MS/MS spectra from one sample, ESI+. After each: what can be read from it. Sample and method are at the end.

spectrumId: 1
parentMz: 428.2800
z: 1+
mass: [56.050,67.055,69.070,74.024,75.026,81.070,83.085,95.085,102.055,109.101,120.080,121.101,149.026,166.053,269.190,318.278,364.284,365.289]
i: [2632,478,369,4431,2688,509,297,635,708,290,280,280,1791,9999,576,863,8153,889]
assignment: ["C3H6N+","C5H7+",null,"C2H4NO2+","C3H7S+","C6H9+",null,"C7H11+","C4H8NO2+",null,null,null,"C5H9O3S+","C5H12NO3S+",null,"C21H36NO+","C22H38NO3+",null]
-> Likely formula C23H41NO4S ([M+H]+, ion C23H42NO4S+). Likely class: Carboxylic acids and derivatives. Confidence 0.97. Retention 6.5 min.

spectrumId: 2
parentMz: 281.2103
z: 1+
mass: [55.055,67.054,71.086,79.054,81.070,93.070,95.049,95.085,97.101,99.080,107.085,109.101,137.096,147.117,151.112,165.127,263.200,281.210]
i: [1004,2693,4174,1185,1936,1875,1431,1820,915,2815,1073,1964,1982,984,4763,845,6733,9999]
assignment: ["C4H7+","C5H7+","C5H11+","C6H7+","C6H9+","C7H9+","C6H7O+","C7H11+","C7H13+","C6H11O+","C8H11+","C8H13+","C9H13O+","C11H15+","C10H15O+","C11H17O+","C17H27O2+","C17H29O3+ (precursor)"]
-> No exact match. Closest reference: FA 18:2;O ([M+H-H2O]+ 279.2319), shifted by +1.9793 (+O -CH2). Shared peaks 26, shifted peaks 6. Ion formula C17H29O3+. Treat the relationship as a lead only. Retention 5.7 min.

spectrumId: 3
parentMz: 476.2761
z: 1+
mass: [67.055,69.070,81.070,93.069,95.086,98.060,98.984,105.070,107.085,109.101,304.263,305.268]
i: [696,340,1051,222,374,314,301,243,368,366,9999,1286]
assignment: ["C5H7+",null,"C6H9+",null,null,null,null,null,null,null,"C20H34NO+",null]
-> Likely formula C23H42NO7P ([M+H]+, ion C23H43NO7P+). Likely class: Glycerophospholipids. Confidence 0.96. Retention 5.5 min.
Structure candidates for C23H42NO7P [M+H]+, most likely first: 0.54 GP-NAE 18:3, CCC=CCC=CCC=CCCCCCCCC(=O)NCCOP(=O)(O)OCC(O)CO; 0.46 none of these

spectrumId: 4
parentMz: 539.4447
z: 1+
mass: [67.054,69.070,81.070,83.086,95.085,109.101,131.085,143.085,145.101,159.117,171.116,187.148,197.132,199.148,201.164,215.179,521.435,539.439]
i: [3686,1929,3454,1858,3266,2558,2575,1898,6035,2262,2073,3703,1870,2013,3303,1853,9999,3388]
assignment: ["C5H7+","C5H9+","C6H9+","C6H11+","C7H11+","C8H13+","C10H11+","C11H11+","C11H13+","C12H15+","C13H15+","C14H19+","C15H17+","C15H19+","C15H21+","C16H23+","C36H57O2+",null]
-> Best ion formula, uncertain: C36H59O3+. Confidence 0.78. Retention 6.4 min.

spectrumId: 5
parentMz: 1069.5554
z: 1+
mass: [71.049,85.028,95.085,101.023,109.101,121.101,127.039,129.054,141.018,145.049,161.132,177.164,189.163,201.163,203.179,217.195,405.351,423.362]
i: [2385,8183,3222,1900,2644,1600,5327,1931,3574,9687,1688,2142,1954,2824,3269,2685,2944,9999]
assignment: ["C4H7O+","C4H5O2+","C7H11+","C4H5O3+","C8H13+","C9H13+","C6H7O3+","C6H9O3+","C6H5O4+","C6H9O4+","C12H17+","C13H21+","C14H21+","C15H21+","C15H23+","C16H25+","C30H45+","C30H47O+"]
-> Soyasaponin bg, CC1=C(O)C(=O)CC(OC2CC(C)(C)CC3C4=CCC5C6(C)CCC(OC7OC(C(=O)O)C(O)C(O)C7OC7OC(CO)C(O)C(O)C7OC7OC(C)C(O)C(O)C7O)C(C)(CO)C6CCC5(C)C4(C)CCC23C)O1 or a close isomer (C54H84O21, [M+H]+). Confidence 0.90. Retention 5.3 min.
Structure candidates, most likely first: 0.21 Soyasaponin bg, CC1=C(O)C(=O)CC(OC2CC(C)(C)CC3C4=CCC5C6(C)CCC(OC7OC(C(=O)O)C(O)C(O)C7OC7OC(CO)C(O)C(O)C7OC7OC(C)C(O)C(O)C7O)C(C)(CO)C6CCC5(C)C4(C)CCC23C)O1 as [M+H]+; 0.03 Primulic acid, CC1OC(OC2C(OC3CCC4(C)C(CCC5(C)C4CC=C4C6CC(C)(C)CCC6(CO)C(O)CC45C)C3(C)C)OC(C(=O)O)C(OC3OC(COC4OC(CO)C(O)C(O)C4O)C(O)C(O)C3O)C2O)C(O)C(O)C1O as [M+H-2H2O]+; 0.76 none of these

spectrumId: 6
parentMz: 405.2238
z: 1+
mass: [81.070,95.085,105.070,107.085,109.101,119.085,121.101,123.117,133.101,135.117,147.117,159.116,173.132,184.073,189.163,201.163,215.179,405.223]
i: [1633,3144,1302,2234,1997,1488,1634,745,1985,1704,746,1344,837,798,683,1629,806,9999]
assignment: ["C6H9+","C7H11+","C8H9+","C8H11+","C8H13+","C9H11+","C9H13+","C9H15+","C10H13+","C10H15+","C11H15+","C12H15+","C13H17+","C9H12O4+•","C14H21+","C15H21+","C16H23+","C21H34NaO6+ (precursor)"]
-> The ion is C21H34NaO6+. Another ion of the same compound would help confirm this. Confidence 0.91. Retention 5.4 min.

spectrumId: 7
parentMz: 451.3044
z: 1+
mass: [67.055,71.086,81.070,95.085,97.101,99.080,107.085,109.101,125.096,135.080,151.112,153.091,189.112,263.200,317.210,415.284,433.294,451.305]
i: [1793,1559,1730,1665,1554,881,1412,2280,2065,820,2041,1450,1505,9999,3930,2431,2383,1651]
assignment: ["C5H7+","C5H11+","C6H9+","C7H11+","C7H13+","C6H11O+","C8H11+","C8H13+","C8H13O+","C9H11O+","C10H15O+","C9H13O2+","C9H17O4+","C17H27O2+","C20H29O3+","C26H39O4+","C26H41O5+","C26H43O6+ (precursor)"]
-> Best ion formula, uncertain: C26H43O6+. Confidence 0.81. Retention 5.9 min.

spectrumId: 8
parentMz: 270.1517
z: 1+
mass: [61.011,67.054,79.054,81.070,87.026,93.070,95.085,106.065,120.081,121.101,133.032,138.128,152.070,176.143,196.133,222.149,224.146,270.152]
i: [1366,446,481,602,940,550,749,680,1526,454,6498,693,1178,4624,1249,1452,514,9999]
assignment: ["C2H5S+","C5H7+","C6H7+","C6H9+","C4H7S+","C7H9+","C7H11+","C7H8N+","C8H10N+","C9H13+","C5H9O2S+","C9H16N+","C8H10NO2+","C12H18N+","C11H18NO2+","C13H20NO2+","C13H22NS+","C14H24NO2S+ (precursor)"]
-> Likely formula C14H23NO2S ([M+H]+, ion C14H24NO2S+). Likely class: Carboxylic acids and derivatives. Confidence 0.78. Retention 6.0 min.

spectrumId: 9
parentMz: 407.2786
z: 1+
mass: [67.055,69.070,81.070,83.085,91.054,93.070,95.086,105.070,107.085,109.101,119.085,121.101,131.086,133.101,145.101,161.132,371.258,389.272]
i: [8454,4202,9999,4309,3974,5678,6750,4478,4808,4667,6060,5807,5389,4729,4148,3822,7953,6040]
assignment: ["C5H7+","C5H9+","C6H9+","C6H11+","C7H7+","C7H9+","C7H11+","C8H9+","C8H11+","C8H13+","C9H11+","C9H13+","C10H11+","C10H13+","C11H13+","C12H17+","C24H35O3+",null]
-> The ion is C24H39O5+. Confidence 1.00. Retention 5.8 min.

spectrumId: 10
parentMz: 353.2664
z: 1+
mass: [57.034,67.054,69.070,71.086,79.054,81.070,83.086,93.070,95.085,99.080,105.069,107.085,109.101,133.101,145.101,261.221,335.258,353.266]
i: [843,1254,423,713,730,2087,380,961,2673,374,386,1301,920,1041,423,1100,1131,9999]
assignment: ["C3H5O+","C5H7+","C5H9+",null,"C6H7+","C6H9+","C6H11+","C7H9+","C7H11+","C6H11O+","C8H9+","C8H11+","C8H13+","C10H13+","C11H13+","C18H29O+",null,"C21H37O4+ (precursor)"]
-> [M+H]+ of C21H36O4. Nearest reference: MG 18:3; the fit is partial. The chain is known only by its carbons and double bonds. (monoacylglycerol). Retention 6.8 min.

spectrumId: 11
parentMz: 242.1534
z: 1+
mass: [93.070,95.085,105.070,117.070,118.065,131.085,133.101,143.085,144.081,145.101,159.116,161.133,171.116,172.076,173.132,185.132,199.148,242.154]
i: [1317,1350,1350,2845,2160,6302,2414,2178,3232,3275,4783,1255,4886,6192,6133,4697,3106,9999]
assignment: ["C7H9+","C7H11+","C8H9+","C9H9+","C8H8N+","C10H11+","C10H13+","C11H11+","C10H10N+","C11H13+","C12H15+","C12H17+","C13H15+","C11H10NO+","C13H17+","C14H17+","C15H19+","C16H20NO+ (precursor)"]
-> The ion is C16H20NO+. Confidence 0.99. Retention 6.2 min.

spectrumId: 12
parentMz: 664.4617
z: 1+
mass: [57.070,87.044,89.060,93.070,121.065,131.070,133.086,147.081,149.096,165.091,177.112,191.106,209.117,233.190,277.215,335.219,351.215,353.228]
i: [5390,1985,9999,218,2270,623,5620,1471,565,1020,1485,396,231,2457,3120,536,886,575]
assignment: ["C4H9+","C4H7O2+","C4H9O2+","C7H9+","C8H9O+","C6H11O3+","C6H13O3+","C10H11O+","C10H13O+","C10H13O2+","C8H17O4+","C12H15O2+","C12H17O3+",null,"C18H29O2+",null,null,null]
-> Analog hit: Nonoxynol-9 | CCCCCCCCCc1ccc(OCCOCCOCCOCCOCCOCCOCCOCCOCCO)cc1 | [M+NH4]+ | delta +30.0106 | +CH2O. 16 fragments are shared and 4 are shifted. Formula C34H62O11, [M+NH4]+. The formula is firmer than the structure. Retention 6.4 min.

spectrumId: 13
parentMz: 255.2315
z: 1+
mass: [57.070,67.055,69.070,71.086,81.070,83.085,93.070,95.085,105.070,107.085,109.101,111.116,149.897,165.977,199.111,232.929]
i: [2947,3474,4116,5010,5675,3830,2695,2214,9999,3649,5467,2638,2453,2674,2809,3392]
assignment: ["C4H9+","C5H7+","C5H9+","C5H11+","C6H9+","C6H11+","C7H9+","C7H11+","C8H9+","C8H11+","C8H13+","C8H15+",null,null,null,null]
-> The ion is C16H31O2+. Confidence 0.99. Retention 6.1 min.

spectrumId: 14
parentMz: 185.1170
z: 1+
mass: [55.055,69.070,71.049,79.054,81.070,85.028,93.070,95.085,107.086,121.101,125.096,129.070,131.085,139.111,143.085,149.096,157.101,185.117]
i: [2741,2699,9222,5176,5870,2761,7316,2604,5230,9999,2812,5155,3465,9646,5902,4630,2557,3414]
assignment: ["C4H7+","C5H9+","C4H7O+","C6H7+","C6H9+","C4H5O2+","C7H9+","C7H11+","C8H11+","C9H13+","C8H13O+",null,"C10H11+","C9H15O+",null,"C10H13O+",null,"C10H17O3+ (precursor)"]
-> Formula only (level 4): ion C10H17O3+; adduct uncertain. Retention 5.4 min.

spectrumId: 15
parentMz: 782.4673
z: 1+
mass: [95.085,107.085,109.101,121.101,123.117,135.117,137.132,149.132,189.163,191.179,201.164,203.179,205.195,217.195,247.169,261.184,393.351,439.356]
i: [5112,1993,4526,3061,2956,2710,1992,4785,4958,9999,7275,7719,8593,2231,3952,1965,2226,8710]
assignment: ["C7H11+","C8H11+","C8H13+","C9H13+","C9H15+","C10H15+","C10H17+","C11H17+","C14H21+","C14H23+","C15H21+","C15H23+","C15H25+","C16H25+","C16H23O2+","C17H25O2+","C29H45+","C30H47O2+"]
-> Likely formula C41H64O13 ([M+NH4]+, ion C41H68NO13+). Likely class: Prenol lipids. Confidence 1.00. Retention 5.7 min.
Structure candidates for C41H64O13 [M+NH4]+, most likely first: 0.16 Narcissiflorine, CC1(C)CCC2(C(=O)O)CCC3(C)C(=CCC4C5(C)CCC(OC6OC(C(=O)O)C(OC7OC(CO)C(O)C7O)C(O)C6O)C(C)(C)C5CCC43C)C2C1; 0.11 Momordin Ic, CC1(C)CCC2(C(=O)O)CCC3(C)C(=CCC4C5(C)CCC(OC6OC(C(=O)O)C(O)C(OC7OCC(O)C(O)C7O)C6O)C(C)(C)C5CCC43C)C2C1; 0.73 none of these

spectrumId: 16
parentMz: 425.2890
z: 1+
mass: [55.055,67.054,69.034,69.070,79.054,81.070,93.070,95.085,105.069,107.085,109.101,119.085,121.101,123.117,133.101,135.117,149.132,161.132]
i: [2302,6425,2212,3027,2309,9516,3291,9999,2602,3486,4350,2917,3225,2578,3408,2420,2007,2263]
assignment: ["C4H7+","C5H7+","C4H5O+","C5H9+","C6H7+","C6H9+","C7H9+","C7H11+","C8H9+","C8H11+","C8H13+","C9H11+","C9H13+","C9H15+","C10H13+","C10H15+","C11H17+","C12H17+"]
-> The ion is C24H41O6+. Confidence 1.00. Retention 5.8 min.

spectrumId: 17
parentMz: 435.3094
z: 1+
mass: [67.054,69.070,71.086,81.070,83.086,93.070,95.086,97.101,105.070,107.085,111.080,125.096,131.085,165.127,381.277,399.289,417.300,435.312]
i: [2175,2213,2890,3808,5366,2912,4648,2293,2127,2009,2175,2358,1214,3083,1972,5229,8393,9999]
assignment: ["C5H7+","C5H9+","C5H11+","C6H9+","C6H11+","C7H9+","C7H11+","C7H13+","C8H9+","C8H11+","C7H11O+","C8H13O+","C10H11+","C11H17O+","C26H37O2+","C26H39O3+","C26H41O4+","C26H43O5+ (precursor)"]
-> The ion is C26H43O5+. Confidence 0.91. Retention 5.8 min.

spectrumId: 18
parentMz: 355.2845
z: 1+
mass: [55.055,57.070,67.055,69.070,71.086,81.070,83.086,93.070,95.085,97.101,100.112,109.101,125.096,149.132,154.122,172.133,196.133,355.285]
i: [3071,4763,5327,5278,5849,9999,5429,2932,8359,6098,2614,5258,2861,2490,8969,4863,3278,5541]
assignment: ["C4H7+","C4H9+","C5H7+","C5H9+","C5H11+","C6H9+","C6H11+","C7H9+","C7H11+","C7H13+",null,"C8H13+","C8H13O+","C11H17+",null,null,null,"C21H39O4+ (precursor)"]
-> The ion is C21H39O4+. Confidence 1.00. Retention 5.6 min.

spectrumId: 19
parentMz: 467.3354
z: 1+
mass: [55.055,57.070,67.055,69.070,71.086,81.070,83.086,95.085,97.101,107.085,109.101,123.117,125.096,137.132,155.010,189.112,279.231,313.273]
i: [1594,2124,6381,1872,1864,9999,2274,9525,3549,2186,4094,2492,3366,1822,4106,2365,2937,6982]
assignment: ["C4H7+","C4H9+","C5H7+","C5H9+","C5H11+","C6H9+","C6H11+","C7H11+","C7H13+","C8H11+","C8H13+","C9H15+","C8H13O+","C10H17+",null,"C9H17O4+","C18H31O2+","C19H37O3+"]
-> The ion is C27H47O6+. Likely class: Fatty Acyls. Confidence 0.97. Retention 6.5 min.

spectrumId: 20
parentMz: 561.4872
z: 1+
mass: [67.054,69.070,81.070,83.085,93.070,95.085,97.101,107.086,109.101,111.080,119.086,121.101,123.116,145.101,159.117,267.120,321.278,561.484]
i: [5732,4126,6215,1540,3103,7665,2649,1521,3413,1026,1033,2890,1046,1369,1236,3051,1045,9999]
assignment: ["C5H7+","C5H9+","C6H9+","C6H11+","C7H9+","C7H11+","C7H13+","C8H11+","C8H13+","C7H11O+","C9H11+","C9H13+","C9H15+","C11H13+","C12H15+",null,"C21H37O2+","C36H65O4+ (precursor)"]
-> The ion is C36H65O4+. Confidence 1.00. Retention 6.6 min.
Structure candidates for C36H66O5 [M+H-H2O]+, most likely first: 0.04 CCCCCCC(O)CC=CCCCCCCCC(=O)OC(=O)CCCCCCCC=CCC(O)CCCCCC; 0.04 CCCCCC=CCC(CCCCCCCCC(=O)O)OC(CC=CCCCCC)CCCCCCCCC(=O)O; 0.04 CCCCCCC(CC=CCCCCCCCC(=O)O)OC(CC=CCCCCCCCC(=O)O)CCCCCC; 0.03 CCCCCCC(O)CC=CCCCCCCCC(=O)OC(CC=CCCCCCCCC(=O)O)CCCCCC; 0.85 none of these

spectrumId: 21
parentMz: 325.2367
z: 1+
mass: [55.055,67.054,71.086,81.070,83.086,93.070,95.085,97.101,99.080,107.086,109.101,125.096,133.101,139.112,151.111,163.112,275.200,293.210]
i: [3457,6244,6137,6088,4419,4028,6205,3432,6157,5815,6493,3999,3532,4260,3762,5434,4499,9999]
assignment: ["C4H7+","C5H7+","C5H11+","C6H9+","C6H11+","C7H9+","C7H11+","C7H13+","C6H11O+","C8H11+","C8H13+","C8H13O+","C10H13+","C9H15O+","C10H15O+","C11H15O+",null,null]
-> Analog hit: FA 18:3;O | [M+H]+ | delta +30.0106 | +CH2O. 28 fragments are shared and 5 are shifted. Formula C19H32O4, [M+H]+. Treat the relationship as a lead only. Retention 5.5 min.

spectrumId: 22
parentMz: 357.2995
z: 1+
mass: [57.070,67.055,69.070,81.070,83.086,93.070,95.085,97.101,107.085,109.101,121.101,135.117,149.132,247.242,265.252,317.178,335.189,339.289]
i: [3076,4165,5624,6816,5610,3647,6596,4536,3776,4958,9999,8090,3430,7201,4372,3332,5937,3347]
assignment: ["C4H9+","C5H7+","C5H9+","C6H9+","C6H11+","C7H9+","C7H11+","C7H13+","C8H11+","C8H13+","C9H13+","C10H15+","C11H17+","C18H31+","C18H33O+",null,null,"C21H39O3+"]
-> The ion is C21H41O4+. Likely class: Glycerolipids. Confidence 1.00. Retention 6.3 min.

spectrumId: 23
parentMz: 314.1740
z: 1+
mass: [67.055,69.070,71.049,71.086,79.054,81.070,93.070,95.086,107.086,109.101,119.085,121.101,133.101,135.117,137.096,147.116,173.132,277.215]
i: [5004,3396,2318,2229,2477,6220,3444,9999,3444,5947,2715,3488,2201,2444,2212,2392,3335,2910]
assignment: ["C5H7+","C5H9+","C4H7O+","C5H11+","C6H7+","C6H9+","C7H9+","C7H11+","C8H11+","C8H13+","C9H11+","C9H13+","C10H13+","C10H15+","C9H13O+","C11H15+","C13H17+",null]
-> The ion is C19H24NO3+. Confidence 0.97. Retention 5.3 min.

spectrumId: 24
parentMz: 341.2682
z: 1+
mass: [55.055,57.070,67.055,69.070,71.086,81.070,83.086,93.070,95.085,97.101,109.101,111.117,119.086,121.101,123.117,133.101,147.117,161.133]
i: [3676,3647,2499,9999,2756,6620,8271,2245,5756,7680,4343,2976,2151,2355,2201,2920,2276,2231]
assignment: ["C4H7+","C4H9+","C5H7+","C5H9+","C5H11+","C6H9+","C6H11+","C7H9+","C7H11+","C7H13+","C8H13+","C8H15+","C9H11+","C9H13+","C9H15+","C10H13+","C11H15+","C12H17+"]
-> The ion is C20H37O4+. Likely class: Fatty Acyls. Confidence 1.00. Retention 6.6 min.

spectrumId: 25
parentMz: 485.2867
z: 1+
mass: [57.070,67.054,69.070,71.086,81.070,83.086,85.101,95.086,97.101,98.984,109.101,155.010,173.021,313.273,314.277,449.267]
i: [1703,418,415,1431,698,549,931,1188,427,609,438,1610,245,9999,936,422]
assignment: [null,null,null,null,null,null,null,null,null,null,"C8H13+","C3H8O5P+","C3H10O6P+","C19H37O3+",null,"C22H42O7P+"]
-> [M+H]+ of C22H45O9P. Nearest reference: LPG 16:0; the fit is partial. Compound class: lysophosphatidylglycerol. Retention 6.4 min.

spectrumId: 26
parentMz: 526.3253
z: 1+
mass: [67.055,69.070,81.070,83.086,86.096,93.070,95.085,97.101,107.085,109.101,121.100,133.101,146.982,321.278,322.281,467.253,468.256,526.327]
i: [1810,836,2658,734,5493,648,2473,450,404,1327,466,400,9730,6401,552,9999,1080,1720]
assignment: ["C5H7+","C5H9+","C6H9+","C6H11+","C5H12N+","C7H9+","C7H11+","C7H13+","C8H11+","C8H13+","C9H13+","C10H13+","C2H5NaO4P+","C21H37O2+",null,"C23H41NaO6P+",null,"C26H50NNaO6P+ (precursor)"]
-> Likely formula C26H50NO6P ([M+Na]+, ion C26H50NNaO6P+). Confidence 0.92. Retention 6.3 min.
Structure candidates for C26H50NO6P [M+Na]+, most likely first: 0.13 CCCCCC=CCC=CCCCCCCCC(=O)OCCCOP(=O)([O-])OCC[N+](C)(C)C (in silico); 0.11 CCCCCC=CCC=CCCCCCCCC1OCC(COP(=O)([O-])OCC[N+](C)(C)C)O1; 0.76 none of these

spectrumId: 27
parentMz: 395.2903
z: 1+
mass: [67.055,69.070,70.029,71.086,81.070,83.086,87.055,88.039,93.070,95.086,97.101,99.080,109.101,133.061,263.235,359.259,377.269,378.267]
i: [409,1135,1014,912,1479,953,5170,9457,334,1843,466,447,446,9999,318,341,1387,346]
assignment: ["C5H7+","C5H9+","C3H4NO+","C5H11+","C6H9+","C6H11+","C3H7N2O+","C3H6NO2+","C7H9+","C7H11+","C7H13+","C6H11O+","C8H13+","C4H9N2O3+",null,null,null,null]
-> C22H38N2O4, [M+H]+: FA 18:2 amide of asparagine or an isomer (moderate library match). The chain is known only by its carbons and double bonds. Compound class: N-acyl amide. Retention 6.5 min.

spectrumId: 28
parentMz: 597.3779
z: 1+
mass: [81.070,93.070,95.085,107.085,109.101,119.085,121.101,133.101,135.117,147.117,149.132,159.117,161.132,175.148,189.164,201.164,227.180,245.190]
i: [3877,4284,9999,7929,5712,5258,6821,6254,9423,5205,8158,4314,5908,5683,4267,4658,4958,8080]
assignment: ["C6H9+","C7H9+","C7H11+","C8H11+","C8H13+","C9H11+","C9H13+","C10H13+","C10H15+","C11H15+","C11H17+","C12H15+","C12H17+","C13H19+","C14H21+","C15H21+","C17H23+","C17H25O+"]
-> Level 3: related to the [M+H]+ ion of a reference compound, CC(=O)OCC1(C)C(OC(C)=O)CCC2(C)CC3CCC4=C(CC(=O)C5C4(C)CCC(OC(C)=O)C5(C)C)CC3(C)CC21, with -H2 (-2.0157 Da). 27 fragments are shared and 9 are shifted. So [M+H]+ of C36H52O7. Probably two fewer hydrogens (one more ring or double bond); the site is not known. Treat the relationship as a lead only. Retention 5.3 min.

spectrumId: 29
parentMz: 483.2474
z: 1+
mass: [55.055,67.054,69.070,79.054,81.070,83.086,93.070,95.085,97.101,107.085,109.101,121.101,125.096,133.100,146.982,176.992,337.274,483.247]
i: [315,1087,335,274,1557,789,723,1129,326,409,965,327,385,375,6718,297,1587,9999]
assignment: ["C4H7+","C5H7+","C5H9+","C6H7+","C6H9+","C6H11+","C7H9+","C7H11+","C7H13+","C8H11+","C8H13+","C9H13+","C8H13O+","C10H13+","C2H5NaO4P+","C3H7NaO5P+","C21H37O3+","C23H41NaO7P+ (precursor)"]
-> The ion is C23H41NaO7P+. Another ion of the same compound would help confirm this. Confidence 0.92. Retention 6.1 min.

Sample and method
Source given for the study: C57BL/6N
Instrument: Q Exactive
Study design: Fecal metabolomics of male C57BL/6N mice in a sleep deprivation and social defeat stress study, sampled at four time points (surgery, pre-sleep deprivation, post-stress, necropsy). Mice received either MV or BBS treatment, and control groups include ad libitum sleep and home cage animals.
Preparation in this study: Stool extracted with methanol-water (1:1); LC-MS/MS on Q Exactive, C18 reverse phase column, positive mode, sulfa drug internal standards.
Time: post stress
Latitude and longitude as deposited: 42.06 N, 87.67 W
Material: control food
Method: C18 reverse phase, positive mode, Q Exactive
Extract: methanol-water (1:1)
Project: ONR Primary - Stool
Repository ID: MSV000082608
